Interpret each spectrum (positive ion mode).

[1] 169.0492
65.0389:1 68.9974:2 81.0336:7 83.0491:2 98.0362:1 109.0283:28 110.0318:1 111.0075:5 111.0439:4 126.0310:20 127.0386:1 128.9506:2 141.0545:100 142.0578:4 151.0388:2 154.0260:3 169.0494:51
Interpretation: Composition C8H9O4+; not identified further. Retention time: 111 s.
Peak assignments: 81.0336 C5H5O+ loss of C3H4O3; 109.0283 C6H5O2+ loss of C2H4O2; 111.0075 C5H3O3+ loss of C3H6O; 126.0310 C6H6O3+•; 141.0545 C7H9O3+ loss of CO; 169.0494 precursor

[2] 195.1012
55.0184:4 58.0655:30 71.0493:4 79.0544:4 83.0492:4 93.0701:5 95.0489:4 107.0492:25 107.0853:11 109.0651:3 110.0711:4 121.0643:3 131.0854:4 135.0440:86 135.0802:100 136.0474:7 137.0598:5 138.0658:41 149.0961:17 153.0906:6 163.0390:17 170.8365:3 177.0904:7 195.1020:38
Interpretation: Likely formula C11H14O3 ([M+H]+, ion C11H15O3+). Retention time: 112 s.
Peak assignments: 93.0701 C7H9+; 95.0489 C6H7O+; 107.0492 C7H7O+ loss of C4H8O2; 107.0853 C8H11+ loss of C3H4O3; 131.0854 C10H11+ loss of CH2O2 + H2O; 135.0440 C8H7O2+ loss of C3H8O; 135.0802 C9H11O+ loss of C2H4O2; 137.0598 C8H9O2+ loss of C3H6O; 149.0961 C10H13O+ loss of CH2O2; 153.0906 C9H13O2+ loss of C2H2O; 177.0904 C11H13O2+ loss of H2O; 195.1020 precursor

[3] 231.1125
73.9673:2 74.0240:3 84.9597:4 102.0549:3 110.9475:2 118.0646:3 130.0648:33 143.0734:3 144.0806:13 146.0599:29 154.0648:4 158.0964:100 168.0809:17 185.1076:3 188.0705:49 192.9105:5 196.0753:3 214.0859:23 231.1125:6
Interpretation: [M+H]+ of Tetrahydroharman-3-carboxylic acid (C13H14N2O2); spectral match. c12[nH]c3ccccc3c1CC(C(=O)O)NC2C. Retention time: 113 s.
Peak assignments: 74.0240 C2H4NO2+; 102.0549 C4H8NO2+; 118.0646 C8H8N+; 130.0648 C9H8N+ indolylmethyl (quinolinium); 144.0806 C10H10N+ loss of C3H5NO2; 146.0599 C9H8NO+ loss of C4H7NO; 154.0648 C11H8N+ loss of C2H7NO2; 158.0964 C11H12N+ loss of C2H3NO2; 168.0809 C12H10N+ loss of CH5NO2; 185.1076 C12H13N2+ loss of CH2O2; 188.0705 C11H10NO2+ loss of C2H5N; 196.0753 C13H10NO+ loss of H2O + NH3; 214.0859 C13H12NO2+ loss of NH3; 231.1125 precursor

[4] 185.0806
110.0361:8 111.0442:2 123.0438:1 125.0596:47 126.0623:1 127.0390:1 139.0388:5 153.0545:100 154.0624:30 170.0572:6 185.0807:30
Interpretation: C9H12O4, seen as [M+H]+. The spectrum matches 3,4,5-Trimethoxyphenol, c1(OC)cc(O)cc(OC)c1OC (MSI level 2). Retention time: 115 s.
Peak assignments: 111.0442 C6H7O2+ loss of C3H6O2; 123.0438 C7H7O2+ loss of C2H6O2; 125.0596 C7H9O2+ loss of C2H4O2; 127.0390 C6H7O3+ loss of C3H6O; 139.0388 C7H7O3+ loss of C2H6O; 153.0545 C8H9O3+ loss of CH4O; 154.0624 C8H10O3+•; 185.0807 precursor

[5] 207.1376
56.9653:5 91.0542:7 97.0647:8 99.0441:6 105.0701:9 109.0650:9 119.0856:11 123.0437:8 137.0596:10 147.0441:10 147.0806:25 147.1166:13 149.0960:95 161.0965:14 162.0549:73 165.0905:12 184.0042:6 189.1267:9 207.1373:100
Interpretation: Composition C13H19O2+; not identified further. Retention time: 116 s.
Peak assignments: 91.0542 C7H7+; 97.0647 C6H9O+; 99.0441 C5H7O2+; 105.0701 C8H9+; 109.0650 C7H9O+ loss of C6H10O; 119.0856 C9H11+ loss of C4H8O2; 123.0437 C7H7O2+ loss of C6H12; 137.0596 C8H9O2+ loss of C5H10; 147.0806 C10H11O+ loss of C3H8O; 147.1166 C11H15+ loss of C2H4O2; 149.0960 C10H13O+ loss of C3H6O; 161.0965 C11H13O+ loss of C2H6O; 165.0905 C10H13O2+ loss of C3H6; 189.1267 C13H17O+ loss of H2O; 207.1373 precursor

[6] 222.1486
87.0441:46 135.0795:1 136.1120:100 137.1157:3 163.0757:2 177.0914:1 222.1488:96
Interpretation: Composition C13H20NO2+; not identified further. Retention time: 118 s.
Peak assignments: 87.0441 C4H7O2+; 136.1120 C9H14N+ loss of C4H6O2; 222.1488 precursor

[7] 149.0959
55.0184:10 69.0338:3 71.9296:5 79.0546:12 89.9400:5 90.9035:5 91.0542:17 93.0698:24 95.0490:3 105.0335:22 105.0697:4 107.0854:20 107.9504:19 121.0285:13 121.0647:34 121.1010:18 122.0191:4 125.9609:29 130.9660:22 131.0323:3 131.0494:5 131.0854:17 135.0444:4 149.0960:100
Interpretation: Composition C10H13O+; not identified further. Retention time: 119 s.
Peak assignments: 55.0184 C3H3O+ loss of C7H10; 69.0338 C4H5O+ loss of C6H8; 79.0546 C6H7+ loss of C4H6O; 91.0542 C7H7+ loss of C3H6O; 93.0698 C7H9+ loss of C3H4O; 95.0490 C6H7O+ loss of C4H6; 105.0335 C7H5O+ loss of C3H8; 105.0697 C8H9+ loss of C2H4O; 107.0854 C8H11+ loss of C2H2O; 121.0647 C8H9O+ loss of C2H4; 121.1010 C9H13+ loss of CO; 131.0854 C10H11+ loss of H2O; 149.0960 precursor

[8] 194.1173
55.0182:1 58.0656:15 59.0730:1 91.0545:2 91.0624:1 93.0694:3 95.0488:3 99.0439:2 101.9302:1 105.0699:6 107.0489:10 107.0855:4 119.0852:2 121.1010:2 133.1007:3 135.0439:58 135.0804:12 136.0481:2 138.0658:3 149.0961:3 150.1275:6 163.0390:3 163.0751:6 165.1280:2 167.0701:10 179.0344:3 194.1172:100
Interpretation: Composition C11H16NO2+; not identified further. Retention time: 126 s.
Peak assignments: 58.0656 C3H8N+; 93.0694 C7H9+; 95.0488 C6H7O+ loss of C5H9NO; 99.0439 C5H7O2+ loss of C6H9N; 105.0699 C8H9+ loss of C3H7NO2; 107.0489 C7H7O+ loss of C4H9NO; 107.0855 C8H11+ loss of C3H5NO2; 133.1007 C10H13+ loss of CH3NO2; 135.0439 C8H7O2+ loss of C3H9N; 135.0804 C9H11O+ loss of C2H5NO; 149.0961 C10H13O+ loss of CH3NO; 150.1275 C10H16N+ loss of CO2; 163.0751 C10H11O2+ loss of CH5N; 194.1172 precursor
Candidates for C11H16NO2 [M]+, with the chance of each: (4-carboxyphenyl)methyl-trimethylazanium, C[N+](C)(C)Cc1ccc(C(=O)O)cc1 (0.27); other (0.73)

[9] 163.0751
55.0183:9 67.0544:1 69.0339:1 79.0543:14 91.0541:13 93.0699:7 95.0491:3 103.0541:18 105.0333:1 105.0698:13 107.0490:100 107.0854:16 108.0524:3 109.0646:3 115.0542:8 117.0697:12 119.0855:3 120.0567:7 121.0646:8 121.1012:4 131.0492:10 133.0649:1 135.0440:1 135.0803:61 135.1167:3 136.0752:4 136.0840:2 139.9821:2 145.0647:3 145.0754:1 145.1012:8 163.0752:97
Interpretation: Composition C10H11O2+; not identified further. Possibly formed in the source. Retention time: 127 s.
Peak assignments: 55.0183 C3H3O+; 79.0543 C6H7+ loss of C4H4O2; 91.0541 C7H7+ loss of C3H4O2; 93.0699 C7H9+ loss of C3H2O2; 103.0541 C8H7+ loss of C2H4O2; 105.0698 C8H9+ loss of C2H2O2; 107.0490 C7H7O+ loss of C3H4O; 107.0854 C8H11+ loss of C2O2; 115.0542 C9H7+ loss of CH4O2; 117.0697 C9H9+ loss of CH2O2; 121.0646 C8H9O+ loss of C2H2O; 131.0492 C9H7O+ loss of CH4O; 135.0803 C9H11O+ loss of CO; 163.0752 precursor

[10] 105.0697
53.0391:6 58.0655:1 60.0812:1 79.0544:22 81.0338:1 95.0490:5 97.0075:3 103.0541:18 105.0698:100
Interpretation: Composition C8H9+; not identified further. Retention time: 128 s.
Peak assignments: 53.0391 C4H5+ loss of C4H4; 79.0544 C6H7+ loss of C2H2; 105.0698 precursor

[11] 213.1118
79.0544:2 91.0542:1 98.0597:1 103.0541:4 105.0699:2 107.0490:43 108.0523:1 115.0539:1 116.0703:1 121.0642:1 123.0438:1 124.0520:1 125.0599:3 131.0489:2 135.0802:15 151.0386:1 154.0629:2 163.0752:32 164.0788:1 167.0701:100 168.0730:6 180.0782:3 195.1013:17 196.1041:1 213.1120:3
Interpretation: Composition C11H17O4+; not identified further. Retention time: 129 s.
Peak assignments: 107.0490 C7H7O+; 135.0802 C9H11O+ loss of C2H6O3; 163.0752 C10H11O2+ loss of CH6O2; 167.0701 C9H11O3+ loss of C2H6O; 195.1013 C11H15O3+ loss of H2O; 213.1120 precursor

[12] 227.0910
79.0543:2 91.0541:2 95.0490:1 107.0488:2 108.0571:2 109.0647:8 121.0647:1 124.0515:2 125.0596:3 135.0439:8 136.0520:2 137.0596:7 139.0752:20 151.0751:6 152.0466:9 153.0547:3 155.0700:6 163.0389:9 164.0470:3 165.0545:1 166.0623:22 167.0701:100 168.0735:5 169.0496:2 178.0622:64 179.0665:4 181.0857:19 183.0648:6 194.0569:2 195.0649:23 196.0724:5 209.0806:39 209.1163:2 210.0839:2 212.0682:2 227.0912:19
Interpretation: Composition C11H15O5+; not identified further. Retention time: 130 s.
Peak assignments: 109.0647 C7H9O+; 135.0439 C8H7O2+ loss of C3H8O3; 137.0596 C8H9O2+ loss of C3H6O3; 139.0752 C8H11O2+ loss of C3H4O3; 151.0751 C9H11O2+ loss of C2H4O3; 155.0700 C8H11O3+ loss of C3H4O2; 163.0389 C9H7O3+ loss of C2H8O2; 166.0623 C9H10O3+•; 167.0701 C9H11O3+ loss of C2H4O2; 178.0622 C10H10O3+•; 181.0857 C10H13O3+ loss of CH2O2; 183.0648 C9H11O4+ loss of C2H4O; 195.0649 C10H11O4+ loss of CH4O; 209.0806 C11H13O4+ loss of H2O; 227.0912 precursor

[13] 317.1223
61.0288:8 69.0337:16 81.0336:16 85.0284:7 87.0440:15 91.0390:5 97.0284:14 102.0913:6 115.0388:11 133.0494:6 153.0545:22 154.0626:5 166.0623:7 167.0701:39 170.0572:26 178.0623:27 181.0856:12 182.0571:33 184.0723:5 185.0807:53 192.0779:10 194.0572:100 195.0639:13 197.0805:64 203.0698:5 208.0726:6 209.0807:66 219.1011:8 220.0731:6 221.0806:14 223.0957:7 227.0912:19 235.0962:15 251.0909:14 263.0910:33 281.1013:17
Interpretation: Likely formula C14H20O8 ([M+H]+, ion C14H21O8+). Retention time: 130 s.
Peak assignments: 61.0288 C2H5O2+; 69.0337 C4H5O+; 81.0336 C5H5O+; 85.0284 C4H5O2+; 87.0440 C4H7O2+; 91.0390 C3H7O3+; 97.0284 C5H5O2+; 115.0388 C5H7O3+; 133.0494 C5H9O4+; 153.0545 C8H9O3+; 167.0701 C9H11O3+; 170.0572 C8H10O4+•; 178.0623 C10H10O3+•; 181.0856 C10H13O3+; 182.0571 C9H10O4+•; 185.0807 C9H13O4+; 194.0572 C10H10O4+•; 197.0805 C10H13O4+; 203.0698 C12H11O3+; 209.0807 C11H13O4+; 219.1011 C13H15O3+ loss of CH6O5; 221.0806 C12H13O4+ loss of C2H8O4; 223.0957 C12H15O4+ loss of C2H6O4; 227.0912 C11H15O5+ loss of C3H6O3; 235.0962 C13H15O4+ loss of CH6O4; 251.0909 C13H15O5+ loss of CH6O3; 263.0910 C14H15O5+ loss of 3 H2O; 281.1013 C14H17O6+ loss of 2 H2O

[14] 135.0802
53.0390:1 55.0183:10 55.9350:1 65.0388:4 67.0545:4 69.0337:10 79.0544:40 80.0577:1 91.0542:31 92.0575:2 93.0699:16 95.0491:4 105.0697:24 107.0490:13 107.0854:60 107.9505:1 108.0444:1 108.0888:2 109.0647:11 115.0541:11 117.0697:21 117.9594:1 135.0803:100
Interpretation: Composition C9H11O+; not identified further. Retention time: 133 s.
Peak assignments: 55.0183 C3H3O+ loss of C6H8; 65.0388 C5H5+ loss of C4H6O; 67.0545 C5H7+ loss of C4H4O; 69.0337 C4H5O+ loss of C5H6; 79.0544 C6H7+ loss of C3H4O; 91.0542 C7H7+ loss of C2H4O; 93.0699 C7H9+ loss of C2H2O; 95.0491 C6H7O+ loss of C3H4; 105.0697 C8H9+ loss of CH2O; 107.0490 C7H7O+ loss of C2H4; 107.0854 C8H11+ loss of CO; 109.0647 C7H9O+ loss of C2H2; 117.0697 C9H9+ loss of H2O; 135.0803 precursor

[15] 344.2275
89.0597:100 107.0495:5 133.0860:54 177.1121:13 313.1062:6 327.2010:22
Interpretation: heptaethylene glycol, OCCOCCOCCOCCOCCOCCOCCO; C14H30O8, [M+NH4]+. No standard was run. Retention time: 135 s.
Peak assignments: 89.0597 C4H9O2+ (piece *CCOCCO); 107.0495 C7H7O+; 133.0860 C6H13O3+ (piece *CCOCCOCCO); 177.1121 C8H17O4+ (piece *CCOCCOCCOCCO); 327.2010 C14H31O8+ loss of NH3
Candidates for C14H30O8 [M+NH4]+, with the chance of each: heptaethylene glycol, OCCOCCOCCOCCOCCOCCOCCO (0.95); other (0.05)

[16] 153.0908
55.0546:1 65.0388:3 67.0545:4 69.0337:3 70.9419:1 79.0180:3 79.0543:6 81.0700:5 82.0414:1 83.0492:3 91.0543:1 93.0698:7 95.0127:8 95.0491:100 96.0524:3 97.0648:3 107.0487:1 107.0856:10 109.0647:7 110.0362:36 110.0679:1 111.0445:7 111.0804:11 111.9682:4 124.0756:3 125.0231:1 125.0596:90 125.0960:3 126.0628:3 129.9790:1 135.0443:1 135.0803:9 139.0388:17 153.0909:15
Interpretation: Composition C9H13O2+; not identified further. Retention time: 135 s.
Peak assignments: 67.0545 C5H7+ loss of C4H6O2; 79.0543 C6H7+ loss of C3H6O2; 81.0700 C6H9+ loss of C3H4O2; 93.0698 C7H9+ loss of C2H4O2; 95.0127 C5H3O2+ loss of C4H10; 95.0491 C6H7O+ loss of C3H6O; 107.0856 C8H11+ loss of CH2O2; 109.0647 C7H9O+ loss of C2H4O; 110.0362 C6H6O2+•; 111.0445 C6H7O2+ loss of C3H6; 111.0804 C7H11O+ loss of C2H2O; 125.0596 C7H9O2+ loss of C2H4; 135.0803 C9H11O+ loss of H2O; 153.0909 precursor
Candidates for C9H12O2 [M+H]+, with the chance of each: 4-(5-methyl-2-furanyl)-2-butanone, CC(=O)CCc1ccc(C)o1 (0.08); 4-(2'-furyl-5'-methyl)-butan-2-one, CC(=O)CCCc1ccco1 (0.06); other (0.86)

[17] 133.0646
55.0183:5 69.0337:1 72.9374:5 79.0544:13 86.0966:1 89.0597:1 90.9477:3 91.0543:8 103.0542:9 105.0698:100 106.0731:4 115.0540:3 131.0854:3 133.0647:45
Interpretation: Composition C9H9O+; not identified further. Retention time: 135 s.
Peak assignments: 55.0183 C3H3O+ loss of C6H6; 79.0544 C6H7+ loss of C3H2O; 91.0543 C7H7+ loss of C2H2O; 103.0542 C8H7+ loss of CH2O; 105.0698 C8H9+ loss of CO; 133.0647 precursor

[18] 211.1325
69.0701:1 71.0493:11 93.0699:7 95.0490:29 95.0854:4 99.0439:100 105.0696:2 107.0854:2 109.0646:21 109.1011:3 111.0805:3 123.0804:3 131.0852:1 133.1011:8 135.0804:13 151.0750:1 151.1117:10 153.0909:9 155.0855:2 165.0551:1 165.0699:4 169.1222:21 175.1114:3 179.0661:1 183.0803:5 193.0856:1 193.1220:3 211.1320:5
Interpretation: Composition C12H19O3+; not identified further. Retention time: 136 s.
Peak assignments: 71.0493 C4H7O+; 93.0699 C7H9+; 95.0490 C6H7O+; 99.0439 C5H7O2+; 109.0646 C7H9O+; 133.1011 C10H13+ loss of C2H6O3; 135.0804 C9H11O+ loss of C3H8O2; 151.1117 C10H15O+ loss of C2H4O2; 153.0909 C9H13O2+ loss of C3H6O; 169.1222 C10H17O2+ loss of C2H2O; 211.1320 precursor

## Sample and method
Organism or sample type: Homo sapiens
Mass spectrometer: Q Exactive
Study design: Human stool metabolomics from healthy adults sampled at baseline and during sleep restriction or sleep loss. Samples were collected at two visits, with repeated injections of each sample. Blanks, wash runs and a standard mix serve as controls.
Sample: material: stool; method: C18 reverse phase, positive mode, Q Exactive; time: visit 2; treatment: sleep restriction/sleep loss; extract: ethanol-water (9:1)
Dataset: ONR Primary - Stool
Repository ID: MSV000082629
